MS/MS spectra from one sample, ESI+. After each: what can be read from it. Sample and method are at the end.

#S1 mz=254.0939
very strong: 254.0940 [precursor]
strong: 177.0466 [C11H10Cl+ (C2H7NO2 lost)]	205.0414 [C12H10ClO+ (CH7NO lost)]	223.0521 [C12H12ClO2+ (CH5N lost)]	236.0837 [C13H15ClNO+ (H2O lost)]
medium: 111.0439 [C6H7O2+]	163.0309 [C10H8Cl+ (C3H9NO2 lost)]	179.0257 [C10H8ClO+ (C3H9NO lost)]
weak: 195.0569 [C11H12ClO+ (C2H5NO lost)]	237.0641
Result: Likely formula C13H16ClNO2 ([M+H]+, ion C13H17ClNO2+). Likely class: Benzene and substituted derivatives. Confidence 0.98. Elutes at 5.2 min.
Possible structures for C13H16ClNO2 [M+H]+ (probability): Cyclohexanone, 2-(2-chlorophenyl)-6-hydroxy-2-(methylamino), CNC1(c2ccccc2Cl)CCCC(O)C1=O, p=24%; 4-Hydroxyketamine, CNC1(c2ccccc2Cl)CC(O)CCC1=O, p=17%; CNC1(c2ccccc2Cl)CCC(O)CC1=O, p=13%; not listed, p=46%

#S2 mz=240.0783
very strong: 240.0779 [precursor]
strong: 195.0384	195.0568 [C11H12ClO+ (CH3NO lost)]	205.0412 [C12H10ClO+ (H2O + NH3 lost)]	222.0680 [C12H13ClNO+ (H2O lost)]
medium: 177.0463 [C11H10Cl+ (CH5NO2 lost)]	179.0257 [C10H8ClO+ (C2H7NO lost)]	181.0592	209.0539	223.0513 [C12H12ClO2+ (NH3 lost)]
Result: Likely formula C12H14ClNO2 ([M+H]+, ion C12H15ClNO2+). Confidence 0.91. Elutes at 5.3 min.
Possible structures for C12H14ClNO2 [M+H]+ (probability): Hydroxynorketamine, NC1(c2ccccc2Cl)CCCC(O)C1=O, p=21%; O=C1CCCCC1(NO)c1ccccc1Cl (in silico), p=6%; not listed, p=73%

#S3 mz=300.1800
very strong: 168.1381 [C10H18NO+]
strong: 300.1799 [precursor]
medium: 100.0753 [C5H10NO+]	112.0754 [C6H10NO+]	123.1166 [C9H15+]
weak: 97.0645	115.0387	139.1118
Result: Ion formula C15H26NO5+; adduct and structure open. Confidence 0.94. Elutes at 5.4 min.

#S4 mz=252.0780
very strong: 207.0568 [C12H12ClO+ (CH3NO lost)]	252.0784 [precursor]
strong: 235.0522 [C13H12ClO2+ (NH3 lost)]
medium: 125.0148 [C7H6Cl+]	179.0625 [C11H12Cl+ (C2H3NO2 lost)]	189.0468 [C12H10Cl+ (CH5NO2 lost)]	216.0583 [C13H11ClN+ (2 H2O lost)]	217.0412 [C13H10ClO+ (H2O + NH3 lost)]	224.0834 [C12H15ClNO+ (CO lost)]
Result: Tentative composition C13H15ClNO2+. Confidence 0.60. Elutes at 5.6 min.

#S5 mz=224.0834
very strong: 207.0572 [C12H12ClO+ (NH3 lost)]
strong: 125.0153 [C7H6Cl+ (C5H9NO lost)]	179.0623 [C11H12Cl+ (CH3NO lost)]	224.0839 [precursor]
medium: 189.0468 [C12H10Cl+ (H2O + NH3 lost)]	206.0735 [C12H13ClN+ (H2O lost)]
weak: 163.0312	165.0100
Result: Ion formula C12H15ClNO+; adduct and structure open. Likely class: Benzene and substituted derivatives. Confidence 1.00. Elutes at 5.7 min.

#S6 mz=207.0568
very strong: 207.0571 [precursor]
strong: 125.0153 [C7H6Cl+ (C5H6O lost)]	179.0623 [C11H12Cl+ (CO lost)]
medium: 138.9947 [C7H4ClO+ (C5H8 lost)]
weak: 95.0490 [C6H7O+]	141.0103 [C7H6ClO+ (C5H6 lost)]	151.0310 [C9H8Cl+ (C3H4O lost)]	163.0311 [C10H8Cl+ (C2H4O lost)]	165.0102 [C9H6ClO+ (C3H6 lost)]	189.0468 [C12H10Cl+ (H2O lost)]
Result: Ion formula C12H12ClO+; adduct and structure open. Confidence 0.99. Elutes at 5.7 min.
Possible structures (probability): 2-(2-chlorophenyl)-2-hydroxycyclohexan-1-one, O=C1CCCCC1(O)c1ccccc1Cl as [M+H-H2O]+, p=22%; 2-(4-chlorophenyl)cyclohex-2-en-1-one, O=C1CCCC=C1c1ccc(Cl)cc1 as [M+H]+, p=4%; 2-[(2-chlorophenyl)methylidene]cyclopentan-1-one, O=C1CCCC1=Cc1ccccc1Cl as [M+H]+, p=4%; not listed, p=70%

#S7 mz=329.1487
very strong: 255.1126 [C15H15N2O2+ (C3H6O2 lost)]
strong: 228.1227	297.1229 [C17H17N2O3+ (CH4O lost)]
medium: 98.9838	102.0911 [C5H12NO+]	188.0925 [C8H14NO4+]	227.1173 [C14H15N2O+]	229.1263	269.1280 [C16H17N2O2+ (C2H4O2 lost)]	329.1492 [precursor]
Result: Likely formula C18H20N2O4 ([M+H]+, ion C18H21N2O4+). Confidence 0.91. Elutes at 5.7 min.
Possible structures for C18H20N2O4 [M+H]+ (probability): C=CC1=C(C)C(=O)NC1=Cc1[nH]c(C=O)c(CCC(=O)OC)c1C, p=4%; CCC1=C2CCc3c([nH]c(C=O)c3CCC(=O)OC)C=C2NC1=O, p=4%; C=CC1=C(C)C(=Cc2[nH]c(C=O)c(CCC(=O)OC)c2C)NC1=O, p=4%; not listed, p=88%

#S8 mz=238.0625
very strong: 193.0415 [C11H10ClO+ (CH3NO lost)]	238.0631 [precursor]
strong: 125.0152 [C7H6Cl+]	179.0622 [C11H12Cl+ (CHNO2 lost)]	192.0576 [C11H11ClN+ (CH2O2 lost)]	207.0572	220.0525 [C12H11ClNO+ (H2O lost)]	220.0887	221.0364 [C12H10ClO2+ (NH3 lost)]
medium: 165.0466 [C10H10Cl+ (C2H3NO2 lost)]
Result: Ion formula C12H13ClNO2+; adduct and structure open. Confidence 0.99. Elutes at 5.9 min.

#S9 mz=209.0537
very strong: 209.0541 [precursor]
strong: 127.0123 [C4H6ClF2+ (C5H6O lost)]	181.0593 [C8H12ClF2+ (CO lost)]
medium: 140.9917 [C4H4ClF2O+ (C5H8 lost)]	165.0281 [C7H8ClF2+ (C2H4O lost)]	167.0072 [C6H6ClF2O+ (C3H6 lost)]	191.0436 [C9H10ClF2+ (H2O lost)]
weak: 95.0489	143.0073 [C4H6ClF2O+ (C5H6 lost)]	153.0281 [C6H8ClF2+ (C3H4O lost)]
Result: Formula only (level 4): ion C9H12ClF2O+; adduct uncertain. Elutes at 6.4 min.

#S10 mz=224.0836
very strong: 125.0150 [C7H6Cl+ (C5H9NO lost)]	179.0620 [C11H12Cl+ (CH3NO lost)]	207.0570 [C12H12ClO+ (NH3 lost)]
strong: 166.0311	206.0729 [C12H13ClN+ (H2O lost)]
medium: 163.0306 [C10H8Cl+ (C2H7NO lost)]	165.0279	189.0464 [C12H10Cl+ (H2O + NH3 lost)]	194.0622	200.9331
Result: [M+H]+ of C12H14ClNO: Norketamine, NC1(c2ccccc2Cl)CCCCC1=O, or an isomer much like it. Likely class: Benzene and substituted derivatives. Confidence 0.94. Elutes at 6.9 min.
Possible structures for C12H14ClNO [M+H]+ (probability): Norketamine, NC1(c2ccccc2Cl)CCCCC1=O, p=47%; not listed, p=53%

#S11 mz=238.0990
very strong: 238.0992 [precursor]
strong: 125.0152 [C7H6Cl+ chlorobenzyl]	179.0622 [C11H12Cl+ (C2H5NO lost)]	207.0571 [C12H12ClO+ (CH5N lost)]	220.0887 [C13H15ClN+ (H2O lost)]
weak: 152.0261 [C8H7ClN+ (C5H10O lost)]	163.0310 [C10H8Cl+ (C3H9NO lost)]	189.0466 [C12H10Cl+ (CH7NO lost)]	193.0589	221.0538
Result: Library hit: Ketamine; C13H16ClNO; [M+H]+; CNC1(c2ccccc2Cl)CCCCC1=O. Belongs to Benzene and substituted derivatives. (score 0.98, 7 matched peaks). Elutes at 6.9 min.

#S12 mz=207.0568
very strong: 207.0570 [precursor]
strong: 125.0151 [C7H6Cl+ (C5H6O lost)]	179.0621 [C11H12Cl+ (CO lost)]
medium: 138.9945 [C7H4ClO+ (C5H8 lost)]	189.0465 [C12H10Cl+ (H2O lost)]
weak: 95.0489	141.0103 [C7H6ClO+ (C5H6 lost)]	151.0305	163.0309 [C10H8Cl+ (C2H4O lost)]	165.0099 [C9H6ClO+ (C3H6 lost)]
Result: Ion formula C12H12ClO+; adduct and structure open. May be an in-source fragment. Confidence 0.99. Elutes at 7.0 min.

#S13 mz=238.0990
very strong: 238.0991 [precursor]
strong: 125.0152 [C7H6Cl+ chlorobenzyl]	179.0622 [C11H12Cl+ (C2H5NO lost)]	207.0571 [C12H12ClO+ (CH5N lost)]	220.0887 [C13H15ClN+ (H2O lost)]
weak: 152.0262 [C8H7ClN+ (C5H10O lost)]	163.0310 [C10H8Cl+ (C3H9NO lost)]	165.0099	189.0465 [C12H10Cl+ (CH7NO lost)]
Result: Neutral formula C13H16ClNO ([M+H]+); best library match Ketamine, SMILES CNC1(c2ccccc2Cl)CCCCC1=O. Compound class: Benzenoids / Benzene and substituted derivatives. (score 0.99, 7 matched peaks). Elutes at 8.0 min.

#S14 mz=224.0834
very strong: 207.0569 [C12H12ClO+ (NH3 lost)]
strong: 125.0150 [C7H6Cl+ (C5H9NO lost)]	179.0621 [C11H12Cl+ (CH3NO lost)]	224.0830 [precursor]
medium: 165.0543	189.0465 [C12H10Cl+ (H2O + NH3 lost)]	200.9333	201.0097	206.0730 [C12H13ClN+ (H2O lost)]	218.9441
Result: [M+H]+ of C12H14ClNO: Norketamine, NC1(c2ccccc2Cl)CCCCC1=O, or an isomer much like it. Likely class: Benzene and substituted derivatives. Confidence 0.97. Elutes at 8.1 min.
Possible structures for C12H14ClNO [M+H]+ (probability): Norketamine, NC1(c2ccccc2Cl)CCCCC1=O, p=49%; not listed, p=51%

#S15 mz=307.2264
very strong: 219.1378 [C14H19O2+ (C5H12O lost)]	289.2160 [C19H29O2+ (H2O lost)]
medium: 165.0003	307.2252 [precursor]
weak: 100.0747	121.9014	128.1592	129.9967	282.7570
Result: Likely formula C19H30O3 ([M+H]+, ion C19H31O3+). Confidence 0.77. Elutes at 9.3 min.
Possible structures for C19H30O3 [M+H]+ (probability): Oxandrolone, CC12COC(=O)CC1CCC1C2CCC2(C)C1CCC2(C)O, p=49%; 2-hydroxy-3,5-bis(4-methylpentyl)benzoic acid, CC(C)CCCc1cc(CCCC(C)C)c(O)c(C(=O)O)c1, p=3%; not listed, p=48%

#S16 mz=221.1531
very strong: 221.1532 [precursor]
medium: 165.0542	165.0905 [C10H13O2+ (C4H8 lost)]	203.1422 [C14H19O+ (H2O lost)]
weak: 118.9840	137.0599 [C8H9O2+ (C6H12 lost)]	165.8022	175.1487 [C13H19+ (CH2O2 lost)]	179.1060 [C11H15O2+ (C3H6 lost)]	179.1420 [C12H19O+ (C2H2O lost)]
Result: Ion formula C14H21O2+; adduct and structure open. Confidence 0.97. Elutes at 11.1 min.

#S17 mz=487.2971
very strong: 375.1716 [C21H28O4P+]
strong: 319.1081 [C17H20O4P+]
medium: 431.2336 [C25H36O4P+ (C4H8 lost)]
weak: 92.9662	106.0941	129.0354	147.9644	273.7149	377.9009	450.0264
Result: Likely formula C29H43O4P ([M+H]+, ion C29H44O4P+). Likely class: Organic phosphoric acids and derivatives. Confidence 0.91. Elutes at 12.3 min.
Possible structures for C29H43O4P [M+H]+ (probability): CC(C)(C)c1cc2c(c(C(C)(C)C)c1)OP(=O)(O)Oc1c(cc(C(C)(C)C)cc1C(C)(C)C)C2, p=32%; CC(C)(C)c1ccc2c(C(C)(C)C)c1Cc1c(C(C)(C)C)ccc(c1C(C)(C)C)OP(=O)(O)O2, p=4%; COP1(=O)Oc2c(cc(C(C)(C)C)cc2C(C)(C)C)-c2cc(C(C)(C)C)cc(C(C)(C)C)c2O1, p=4%; CC(C)(C)c1cc2c(c(C(C)(C)C)c1)Cc1c(cc(C(C)(C)C)cc1C(C)(C)C)OP(=O)(O)O2, p=4%; not listed, p=56%

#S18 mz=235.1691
very strong: 235.1690 [precursor]
strong: 123.0439 [C7H7O2+]
medium: 179.1066 [C11H15O2+ (C4H8 lost)]
weak: 95.0488 [C6H7O+]	121.1009 [C9H13+]	135.1177 [C10H15+]	163.1124 [C11H15O+ (C4H8O lost)]	165.0912 [C10H13O2+ (C5H10 lost)]	175.1486 [C13H19+ (C2H4O2 lost)]	217.1949
Result: Ion formula C15H23O2+; adduct and structure open. Confidence 1.00. Elutes at 12.3 min.

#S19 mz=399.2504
very strong: 199.0728 [C6H16O5P+]
strong: 143.0103 [C2H8O5P+]	299.1613 [C12H28O6P+ from *OP(=O)(OCCOCCCC)OCCOCCCC]
medium: 98.9838 [H4O4P+]	101.0958 [C6H13O+ from *CCOCCCC]	124.9996 [C2H6O4P+]
weak: 144.8482	174.9474	243.0989 [C8H20O6P+]	339.3538
Result: Putatively Tri(butoxyethyl)phosphate (C18H39O7P, [M+H]+): CCCCOCCOP(=O)(OCCOCCCC)OCCOCCCC. Compound class: Organic phosphoric acids and derivatives. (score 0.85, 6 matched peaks). Elutes at 13.3 min.

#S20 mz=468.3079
very strong: 184.0732 [C5H15NO4P+]
strong: 104.1068 [C5H14NO+]	468.3087 [precursor]
medium: 450.2982 [C22H45NO6P+ (H2O lost)]
weak: 258.1098	285.2427	391.2237
Result: [M+H]+ of LPC 14:0, C22H46NO7P (rule-based lipid annotation). Elutes at 14.1 min.

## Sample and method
Organism: Papio anubis
Mass spectrometer: LTQ Orbitrap Velos (Thermo Scientific)
Study design: Study of how moderate maternal nutrient restriction causing intrauterine growth restriction affects fetal baboon cardiac tissue. Lipidomics of fetal heart tissue was done, with fetuses from control-fed or 70% diet-restricted mothers.
Sample metadata: material: fetal cardiac tissue
Title: MetaboLights MTBLS426 - GNPS Sexual dimorphism in the fetal cardiac response to maternal nutrient restriction.
Keywords: Papio anubis
